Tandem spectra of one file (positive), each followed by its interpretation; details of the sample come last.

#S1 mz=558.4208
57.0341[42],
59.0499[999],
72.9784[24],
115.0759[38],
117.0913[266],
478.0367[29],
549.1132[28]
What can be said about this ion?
[M+NH4]+ of C27H56O10: PPG (9), CC(O)COC(C)COC(C)COC(C)COC(C)COC(C)COC(C)COC(C)COC(C)CO, or an isomer much like it. Class: Organooxygen compounds. Confidence 0.93. tR 1039 s.
Annotated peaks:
- 57.0341 C3H5O+
- 59.0499 C3H7O+
- 117.0913 C6H13O2+
Structure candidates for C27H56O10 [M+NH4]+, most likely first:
- 49% PPG (9), CC(O)COC(C)COC(C)COC(C)COC(C)COC(C)COC(C)COC(C)COC(C)CO
- 51% not listed

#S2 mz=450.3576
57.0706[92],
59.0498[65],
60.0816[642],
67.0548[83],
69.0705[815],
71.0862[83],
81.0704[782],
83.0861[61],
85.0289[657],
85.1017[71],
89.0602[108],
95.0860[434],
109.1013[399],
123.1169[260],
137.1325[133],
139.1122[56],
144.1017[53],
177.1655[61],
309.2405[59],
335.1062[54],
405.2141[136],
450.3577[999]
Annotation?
The ion is C27H48NO4+. Confidence 0.99. tR 1040 s.
Annotated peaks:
- 57.0706 C4H9+
- 59.0498 C3H7O+
- 60.0816 C3H10N+
- 67.0548 C5H7+
- 69.0705 C5H9+
- 71.0862 C5H11+
- 81.0704 C6H9+
- 83.0861 C6H11+
- 85.0289 C4H5O2+
- 85.1017 C6H13+
- 95.0860 C7H11+
- 109.1013 C8H13+
- 123.1169 C9H15+
- 137.1325 C10H17+
- 139.1122 C9H15O+
- 144.1017 C7H14NO2+
- 450.3577 C27H48NO4+ precursor

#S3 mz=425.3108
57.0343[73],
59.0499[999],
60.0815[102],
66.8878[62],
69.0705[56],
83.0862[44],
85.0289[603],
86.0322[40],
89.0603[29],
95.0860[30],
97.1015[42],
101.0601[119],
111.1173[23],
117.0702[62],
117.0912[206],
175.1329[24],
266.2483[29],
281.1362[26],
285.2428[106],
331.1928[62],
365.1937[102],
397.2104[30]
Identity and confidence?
[M+H]+ of C21H44O8: PPG (7), CC(O)COC(C)COC(C)COC(C)COC(C)COC(C)COC(C)CO, or an isomer much like it. Class: Organooxygen compounds. Confidence 0.92. tR 1041 s.
Annotated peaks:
- 57.0343 C3H5O+
- 59.0499 C3H7O+
- 69.0705 C5H9+
- 83.0862 C6H11+
- 85.0289 C4H5O2+
- 97.1015 C7H13+
- 101.0601 C5H9O2+
- 117.0702 C9H9+
- 117.0912 C6H13O2+
Structure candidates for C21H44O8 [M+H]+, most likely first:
- 33% PPG (7), CC(O)COC(C)COC(C)COC(C)COC(C)COC(C)COC(C)CO
- 3% CC(O)COCC(C)OCC(C)OCC(C)OCC(C)OCC(C)OCC(C)O
- 64% not listed

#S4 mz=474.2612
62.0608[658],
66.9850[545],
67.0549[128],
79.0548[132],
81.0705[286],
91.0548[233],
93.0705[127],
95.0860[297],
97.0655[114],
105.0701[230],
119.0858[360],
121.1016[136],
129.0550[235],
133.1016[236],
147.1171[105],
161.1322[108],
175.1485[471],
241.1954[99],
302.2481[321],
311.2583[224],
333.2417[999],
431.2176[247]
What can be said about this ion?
lysophosphatidylethanolamine; LPE 18:4; C23H40NO7P; [M+H]+. tR 1043 s.
Annotated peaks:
- 62.0608 C2H8NO+
- 67.0549 C5H7+
- 79.0548 C6H7+
- 81.0705 C6H9+
- 91.0548 C7H7+
- 93.0705 C7H9+
- 95.0860 C7H11+
- 97.0655 C6H9O+
- 105.0701 C8H9+
- 119.0858 C9H11+
- 121.1016 C9H13+
- 129.0550 C6H9O3+
- 133.1016 C10H13+
- 147.1171 C11H15+
- 161.1322 C12H17+
- 175.1485 C13H19+
- 241.1954 C18H25+
- 302.2481 C20H32NO+
- 311.2583 C19H35O3+

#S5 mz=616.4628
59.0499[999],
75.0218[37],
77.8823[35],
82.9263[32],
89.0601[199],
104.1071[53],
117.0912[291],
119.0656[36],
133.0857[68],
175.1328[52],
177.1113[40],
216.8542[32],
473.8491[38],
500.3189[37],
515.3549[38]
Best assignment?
[M+NH4]+ of C30H62O11: PPG (10), CC(O)COC(C)COC(C)COC(C)COC(C)COC(C)COC(C)COC(C)COC(C)COC(C)CO, or an isomer much like it. Class: Organooxygen compounds. Confidence 0.93. tR 1044 s.
Annotated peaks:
- 59.0499 C3H7O+
- 89.0601 C4H9O2+
- 117.0912 C6H13O2+
- 133.0857 C6H13O3+
- 175.1328 C9H19O3+
Structure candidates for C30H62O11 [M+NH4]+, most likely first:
- 33% PPG (10), CC(O)COC(C)COC(C)COC(C)COC(C)COC(C)COC(C)COC(C)COC(C)COC(C)CO
- 67% not listed

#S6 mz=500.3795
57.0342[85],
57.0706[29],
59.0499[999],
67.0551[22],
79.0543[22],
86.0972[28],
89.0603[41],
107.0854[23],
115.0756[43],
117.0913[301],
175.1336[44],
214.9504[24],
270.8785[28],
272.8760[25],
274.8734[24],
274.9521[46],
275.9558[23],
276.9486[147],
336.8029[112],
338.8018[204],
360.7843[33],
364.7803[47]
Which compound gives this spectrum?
[M+NH4]+ of C24H50O9: PPG (8), CC(O)COC(C)COC(C)COC(C)COC(C)COC(C)COC(C)COC(C)CO, or an isomer much like it. Class: Organooxygen compounds. Confidence 0.97. tR 1046 s.
Annotated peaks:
- 57.0342 C3H5O+
- 59.0499 C3H7O+
- 89.0603 C4H9O2+
- 115.0756 C6H11O2+
- 117.0913 C6H13O2+
- 175.1336 C9H19O3+
Structure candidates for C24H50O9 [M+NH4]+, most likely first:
- 40% PPG (8), CC(O)COC(C)COC(C)COC(C)COC(C)COC(C)COC(C)COC(C)CO
- 10% CC(O)COC(C)COC(C)COC(C)COCC(C)OCC(C)OCC(C)OCC(C)O
- 50% not listed

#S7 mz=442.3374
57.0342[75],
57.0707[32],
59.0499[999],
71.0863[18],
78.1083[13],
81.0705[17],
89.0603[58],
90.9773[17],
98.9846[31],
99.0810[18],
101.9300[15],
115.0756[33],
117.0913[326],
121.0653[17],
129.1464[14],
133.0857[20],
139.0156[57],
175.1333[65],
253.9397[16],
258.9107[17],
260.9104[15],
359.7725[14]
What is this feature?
[M+NH4]+ of C21H44O8: PPG (7), CC(O)COC(C)COC(C)COC(C)COC(C)COC(C)COC(C)CO, or an isomer much like it. Class: Organooxygen compounds. Confidence 0.92. tR 1046 s.
Annotated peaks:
- 57.0342 C3H5O+
- 59.0499 C3H7O+
- 89.0603 C4H9O2+
- 117.0913 C6H13O2+
- 175.1333 C9H19O3+
Structure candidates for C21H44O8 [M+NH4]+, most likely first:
- 34% PPG (7), CC(O)COC(C)COC(C)COC(C)COC(C)COC(C)COC(C)CO
- 6% CC(O)COCC(C)OCC(C)OCC(C)OCC(C)OCC(C)OCC(C)O
- 60% not listed

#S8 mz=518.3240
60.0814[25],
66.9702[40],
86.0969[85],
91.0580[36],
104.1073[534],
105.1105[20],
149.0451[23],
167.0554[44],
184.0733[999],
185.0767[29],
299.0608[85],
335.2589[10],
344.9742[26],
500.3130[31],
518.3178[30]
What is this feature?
lysophosphatidylcholine; LPC 18:3; C26H48NO7P; [M+H]+. tR 1047 s.
Annotated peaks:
- 86.0969 C5H12N+
- 104.1073 C5H14NO+
- 184.0733 C5H15NO4P+

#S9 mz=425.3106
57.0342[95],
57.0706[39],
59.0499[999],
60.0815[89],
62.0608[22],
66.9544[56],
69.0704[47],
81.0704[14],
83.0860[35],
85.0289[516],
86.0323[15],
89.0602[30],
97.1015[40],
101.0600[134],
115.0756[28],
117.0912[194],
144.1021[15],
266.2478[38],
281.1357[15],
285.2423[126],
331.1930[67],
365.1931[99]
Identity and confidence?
[M+H]+ of C21H44O8: PPG (7), CC(O)COC(C)COC(C)COC(C)COC(C)COC(C)COC(C)CO, or an isomer much like it. Class: Organooxygen compounds. Confidence 0.92. tR 1047 s.
Annotated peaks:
- 57.0342 C3H5O+
- 59.0499 C3H7O+
- 69.0704 C5H9+
- 85.0289 C4H5O2+
- 101.0600 C5H9O2+
- 117.0912 C6H13O2+
Structure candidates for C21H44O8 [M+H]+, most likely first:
- 33% PPG (7), CC(O)COC(C)COC(C)COC(C)COC(C)COC(C)COC(C)CO
- 3% CC(O)COCC(C)OCC(C)OCC(C)OCC(C)OCC(C)OCC(C)O
- 64% not listed

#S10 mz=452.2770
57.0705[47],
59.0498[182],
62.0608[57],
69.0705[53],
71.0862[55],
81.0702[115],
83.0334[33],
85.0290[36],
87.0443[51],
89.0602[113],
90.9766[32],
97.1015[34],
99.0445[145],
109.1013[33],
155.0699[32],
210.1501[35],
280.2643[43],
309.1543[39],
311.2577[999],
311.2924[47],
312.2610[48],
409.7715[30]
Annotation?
Lipid: LPE 16:1 (C21H42NO7P, [M+H]+). tR 1048 s.
Annotated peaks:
- 57.0705 C4H9+
- 59.0498 C3H7O+
- 62.0608 C2H8NO+
- 69.0705 C5H9+
- 71.0862 C5H11+
- 81.0702 C6H9+
- 87.0443 C4H7O2+
- 89.0602 C4H9O2+
- 99.0445 C5H7O2+
- 280.2643 C18H34NO+

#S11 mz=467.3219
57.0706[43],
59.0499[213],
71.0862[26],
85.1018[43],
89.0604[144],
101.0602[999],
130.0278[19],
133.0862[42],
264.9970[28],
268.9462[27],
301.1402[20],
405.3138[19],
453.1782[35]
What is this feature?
C23H47O9+; most likely C23H46O9 as [M+H]+. No structure assigned. Confidence 0.97. tR 1051 s.
Annotated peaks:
- 57.0706 C4H9+
- 59.0499 C3H7O+
- 85.1018 C6H13+
- 89.0604 C4H9O2+
- 101.0602 C5H9O2+
- 133.0862 C6H13O3+
Structure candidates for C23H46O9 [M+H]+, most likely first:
- 10% CC(=O)OC(C)COC(C)COC(C)COC(C)COC(C)COC(C)COC(C)CO (in silico)
- 4% CC(=O)OCC(C)OCC(C)OCC(C)OCC(C)OCC(C)OCC(C)OCC(C)O (in silico)
- 86% not listed

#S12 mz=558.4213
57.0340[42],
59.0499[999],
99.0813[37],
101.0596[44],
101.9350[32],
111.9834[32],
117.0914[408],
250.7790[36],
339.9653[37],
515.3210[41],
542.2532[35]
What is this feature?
[M+NH4]+ of C27H56O10: PPG (9), CC(O)COC(C)COC(C)COC(C)COC(C)COC(C)COC(C)COC(C)COC(C)CO, or an isomer much like it. Class: Organooxygen compounds. Confidence 0.92. tR 1051 s.
Annotated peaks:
- 57.0340 C3H5O+
- 59.0499 C3H7O+
- 101.0596 C5H9O2+
- 117.0914 C6H13O2+
Structure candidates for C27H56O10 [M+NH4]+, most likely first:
- 48% PPG (9), CC(O)COC(C)COC(C)COC(C)COC(C)COC(C)COC(C)COC(C)COC(C)CO
- 52% not listed

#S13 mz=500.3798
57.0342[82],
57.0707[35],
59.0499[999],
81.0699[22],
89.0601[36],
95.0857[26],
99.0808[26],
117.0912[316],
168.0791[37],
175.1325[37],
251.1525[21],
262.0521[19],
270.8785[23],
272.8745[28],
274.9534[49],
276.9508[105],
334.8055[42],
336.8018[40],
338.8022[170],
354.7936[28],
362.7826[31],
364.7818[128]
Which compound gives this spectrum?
[M+NH4]+ of C24H50O9: PPG (8), CC(O)COC(C)COC(C)COC(C)COC(C)COC(C)COC(C)COC(C)CO, or an isomer much like it. Class: Organooxygen compounds. Confidence 0.97. tR 1052 s.
Annotated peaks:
- 57.0342 C3H5O+
- 59.0499 C3H7O+
- 117.0912 C6H13O2+
Structure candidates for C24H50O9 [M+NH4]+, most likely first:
- 40% PPG (8), CC(O)COC(C)COC(C)COC(C)COC(C)COC(C)COC(C)COC(C)CO
- 10% CC(O)COC(C)COC(C)COC(C)COCC(C)OCC(C)OCC(C)OCC(C)O
- 50% not listed

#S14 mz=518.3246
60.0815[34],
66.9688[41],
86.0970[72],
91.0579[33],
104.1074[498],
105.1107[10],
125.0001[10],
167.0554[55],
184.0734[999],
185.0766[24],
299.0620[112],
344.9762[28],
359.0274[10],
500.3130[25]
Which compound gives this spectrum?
Fragments are those of a lysophosphatidylcholine. Mass fits LPC 18:3, C26H48NO7P, as [M+H]+. tR 1052 s.
Annotated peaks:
- 86.0970 C5H12N+
- 104.1074 C5H14NO+
- 184.0734 C5H15NO4P+

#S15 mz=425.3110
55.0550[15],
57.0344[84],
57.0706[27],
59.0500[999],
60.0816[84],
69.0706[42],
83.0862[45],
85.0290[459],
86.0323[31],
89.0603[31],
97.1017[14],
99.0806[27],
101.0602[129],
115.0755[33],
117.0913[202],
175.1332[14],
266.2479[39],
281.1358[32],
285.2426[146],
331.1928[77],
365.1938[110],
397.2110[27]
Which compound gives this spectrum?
[M+H]+ of C21H44O8: PPG (7), CC(O)COC(C)COC(C)COC(C)COC(C)COC(C)COC(C)CO, or an isomer much like it. Class: Organooxygen compounds. Confidence 0.93. tR 1052 s.
Annotated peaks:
- 57.0344 C3H5O+
- 59.0500 C3H7O+
- 69.0706 C5H9+
- 83.0862 C6H11+
- 85.0290 C4H5O2+
- 101.0602 C5H9O2+
- 117.0913 C6H13O2+
Structure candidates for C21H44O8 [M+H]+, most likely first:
- 33% PPG (7), CC(O)COC(C)COC(C)COC(C)COC(C)COC(C)COC(C)CO
- 3% CC(O)COCC(C)OCC(C)OCC(C)OCC(C)OCC(C)OCC(C)O
- 64% not listed

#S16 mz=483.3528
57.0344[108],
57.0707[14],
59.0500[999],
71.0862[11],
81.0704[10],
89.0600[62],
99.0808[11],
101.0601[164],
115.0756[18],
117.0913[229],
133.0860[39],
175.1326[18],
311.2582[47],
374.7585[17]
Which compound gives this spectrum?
C24H50O9, seen as [M+H]+. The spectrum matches PPG (8), C(C)(COC(C)COC(C)COC(C)COC(C)COC(C)COC(C)CO)OCC(C)O (MSI level 2). Class: Organic oxygen compounds / Organooxygen compounds. tR 1053 s.
Annotated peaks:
- 57.0344 C3H5O+
- 59.0500 C3H7O+
- 99.0808 C6H11O+
- 115.0756 C6H11O2+
- 117.0913 C6H13O2+
- 175.1326 C9H19O3+

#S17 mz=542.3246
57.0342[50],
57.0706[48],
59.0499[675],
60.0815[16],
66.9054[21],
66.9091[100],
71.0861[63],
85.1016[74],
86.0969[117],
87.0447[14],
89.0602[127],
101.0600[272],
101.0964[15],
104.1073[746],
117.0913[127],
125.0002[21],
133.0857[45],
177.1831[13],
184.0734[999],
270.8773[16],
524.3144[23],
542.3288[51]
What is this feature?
Fragments are those of a lysophosphatidylcholine. Mass fits LPC 20:5, C28H48NO7P, as [M+H]+. tR 1053 s.
Annotated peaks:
- 57.0342 C3H5O+
- 57.0706 C4H9+
- 59.0499 C3H7O+
- 71.0861 C5H11+
- 85.1016 C6H13+
- 86.0969 C5H12N+
- 101.0600 C5H9O2+
- 104.1073 C5H14NO+
- 117.0913 C6H13O2+
- 184.0734 C5H15NO4P+
- 542.3288 C28H49NO7P+ precursor

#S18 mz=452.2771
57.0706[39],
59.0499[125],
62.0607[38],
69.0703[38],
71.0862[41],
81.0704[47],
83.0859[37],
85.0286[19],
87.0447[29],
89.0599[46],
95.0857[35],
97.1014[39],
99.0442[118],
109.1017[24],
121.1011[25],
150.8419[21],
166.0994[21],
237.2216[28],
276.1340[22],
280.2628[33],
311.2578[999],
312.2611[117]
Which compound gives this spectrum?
LPE 16:1, C21H42NO7P, [M+H]+; lysophosphatidylethanolamine by its class-specific fragments. tR 1053 s.
Annotated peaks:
- 59.0499 C3H7O+
- 71.0862 C5H11+
- 81.0704 C6H9+
- 89.0599 C4H9O2+
- 99.0442 C5H7O2+

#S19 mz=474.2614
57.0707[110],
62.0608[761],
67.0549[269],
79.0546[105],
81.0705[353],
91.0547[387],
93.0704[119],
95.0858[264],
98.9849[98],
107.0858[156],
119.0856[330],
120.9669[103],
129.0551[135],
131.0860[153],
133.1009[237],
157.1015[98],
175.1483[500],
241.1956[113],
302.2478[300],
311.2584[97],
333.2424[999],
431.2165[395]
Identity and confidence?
[M+H]+ of LPE 18:4, C23H40NO7P (rule-based lipid annotation). tR 1054 s.
Annotated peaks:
- 57.0707 C4H9+
- 62.0608 C2H8NO+
- 67.0549 C5H7+
- 79.0546 C6H7+
- 81.0705 C6H9+
- 91.0547 C7H7+
- 93.0704 C7H9+
- 95.0858 C7H11+
- 98.9849 H4O4P+
- 107.0858 C8H11+
- 119.0856 C9H11+
- 129.0551 C6H9O3+
- 131.0860 C10H11+
- 133.1009 C10H13+
- 157.1015 C12H13+
- 175.1483 C13H19+
- 241.1956 C18H25+
- 311.2584 C19H35O3+
- 333.2424 C21H33O3+

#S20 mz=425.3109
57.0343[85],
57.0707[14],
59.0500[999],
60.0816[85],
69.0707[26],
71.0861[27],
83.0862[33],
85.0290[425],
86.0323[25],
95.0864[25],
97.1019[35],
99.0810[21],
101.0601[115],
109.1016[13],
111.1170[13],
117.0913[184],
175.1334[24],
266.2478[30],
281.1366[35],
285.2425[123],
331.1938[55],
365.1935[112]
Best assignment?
[M+H]+ of C21H44O8: PPG (7), CC(O)COC(C)COC(C)COC(C)COC(C)COC(C)COC(C)CO, or an isomer much like it. Class: Organooxygen compounds. Confidence 0.93. tR 1058 s.
Annotated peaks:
- 57.0343 C3H5O+
- 59.0500 C3H7O+
- 85.0290 C4H5O2+
- 101.0601 C5H9O2+
- 117.0913 C6H13O2+
Structure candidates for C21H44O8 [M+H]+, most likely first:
- 33% PPG (7), CC(O)COC(C)COC(C)COC(C)COC(C)COC(C)COC(C)CO
- 3% CC(O)COCC(C)OCC(C)OCC(C)OCC(C)OCC(C)OCC(C)O
- 64% not listed

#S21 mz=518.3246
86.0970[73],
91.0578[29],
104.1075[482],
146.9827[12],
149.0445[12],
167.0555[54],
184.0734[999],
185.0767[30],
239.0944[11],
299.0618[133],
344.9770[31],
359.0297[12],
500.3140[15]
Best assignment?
[M+H]+ of LPC 18:3, C26H48NO7P (rule-based lipid annotation). tR 1058 s.
Annotated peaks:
- 86.0970 C5H12N+
- 104.1075 C5H14NO+
- 184.0734 C5H15NO4P+

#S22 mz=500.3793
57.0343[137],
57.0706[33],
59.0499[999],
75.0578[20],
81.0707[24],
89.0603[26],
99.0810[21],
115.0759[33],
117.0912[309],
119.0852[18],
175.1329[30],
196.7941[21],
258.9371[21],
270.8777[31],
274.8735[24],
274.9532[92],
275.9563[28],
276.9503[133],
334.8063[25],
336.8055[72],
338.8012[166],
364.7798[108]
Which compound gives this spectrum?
[M+NH4]+ of C24H50O9: PPG (8), CC(O)COC(C)COC(C)COC(C)COC(C)COC(C)COC(C)COC(C)CO, or an isomer much like it. Class: Organooxygen compounds. Confidence 0.97. tR 1058 s.
Annotated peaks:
- 57.0343 C3H5O+
- 59.0499 C3H7O+
- 117.0912 C6H13O2+
Structure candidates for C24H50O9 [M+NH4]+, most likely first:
- 40% PPG (8), CC(O)COC(C)COC(C)COC(C)COC(C)COC(C)COC(C)COC(C)CO
- 10% CC(O)COC(C)COC(C)COC(C)COCC(C)OCC(C)OCC(C)OCC(C)O
- 50% not listed

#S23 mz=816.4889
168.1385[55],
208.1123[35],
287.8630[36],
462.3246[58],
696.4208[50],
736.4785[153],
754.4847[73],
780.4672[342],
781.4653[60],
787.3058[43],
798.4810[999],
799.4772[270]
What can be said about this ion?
C45H70NO12+; most likely C45H69NO12 as [M+H]+. No structure assigned. Confidence 0.92. tR 1058 s.
Annotated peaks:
- 168.1385 C10H18NO+
- 798.4810 C45H68NO11+ (loss of H2O)
Structure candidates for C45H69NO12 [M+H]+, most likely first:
- 41% Azaspiracid-34, C=C(CC12CC(C)CC(O1)C1OC3(CC1O2)NCC(C)CC3C)C1OC(O)(C(O)C2CC3OC4(CCC5(CC=CC(CCC(=O)O)O5)O4)C(C)CC3O2)C(C)CC1C
- 59% not listed

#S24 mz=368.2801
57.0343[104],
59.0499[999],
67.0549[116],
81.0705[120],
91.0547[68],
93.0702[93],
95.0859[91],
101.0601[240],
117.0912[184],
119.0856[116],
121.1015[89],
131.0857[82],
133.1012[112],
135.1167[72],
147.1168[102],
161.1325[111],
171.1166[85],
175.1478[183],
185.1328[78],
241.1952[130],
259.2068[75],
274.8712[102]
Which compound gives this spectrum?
C21H38NO4+; most likely C21H34O4 as [M+NH4]+. No structure assigned. Confidence 0.91. tR 1059 s.
Annotated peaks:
- 57.0343 C3H5O+
- 59.0499 C3H7O+
- 67.0549 C5H7+
- 81.0705 C6H9+
- 91.0547 C7H7+
- 93.0702 C7H9+
- 95.0859 C7H11+
- 101.0601 C5H9O2+
- 117.0912 C6H13O2+
- 119.0856 C9H11+
- 121.1015 C9H13+
- 131.0857 C10H11+
- 133.1012 C10H13+
- 135.1167 C10H15+
- 147.1168 C11H15+
- 161.1325 C12H17+
- 171.1166 C13H15+
- 175.1478 C13H19+
- 185.1328 C14H17+
- 241.1952 C18H25+
- 259.2068 C18H27O+

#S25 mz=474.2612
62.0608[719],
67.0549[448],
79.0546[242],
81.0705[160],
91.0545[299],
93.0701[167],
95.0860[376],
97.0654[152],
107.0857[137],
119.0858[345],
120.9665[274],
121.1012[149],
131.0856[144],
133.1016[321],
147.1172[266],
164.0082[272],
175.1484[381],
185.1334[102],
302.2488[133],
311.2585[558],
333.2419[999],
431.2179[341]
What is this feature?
[M+H]+ of LPE 18:4, C23H40NO7P (rule-based lipid annotation). tR 1060 s.
Annotated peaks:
- 62.0608 C2H8NO+
- 67.0549 C5H7+
- 79.0546 C6H7+
- 81.0705 C6H9+
- 91.0545 C7H7+
- 93.0701 C7H9+
- 95.0860 C7H11+
- 97.0654 C6H9O+
- 107.0857 C8H11+
- 119.0858 C9H11+
- 121.1012 C9H13+
- 131.0856 C10H11+
- 133.1016 C10H13+
- 147.1172 C11H15+
- 175.1484 C13H19+
- 185.1334 C14H17+
- 302.2488 C20H32NO+
- 311.2585 C19H35O3+

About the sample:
Organism: Vulcanidas insolatus
Acquired on: Q Exactive
Study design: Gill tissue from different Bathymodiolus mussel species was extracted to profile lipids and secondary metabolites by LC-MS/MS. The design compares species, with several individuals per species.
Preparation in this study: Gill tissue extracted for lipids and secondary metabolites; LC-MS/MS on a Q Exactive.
Material: gill tissue
Dataset: Bathymodiolus comp
Keywords: metabolomics
Accession: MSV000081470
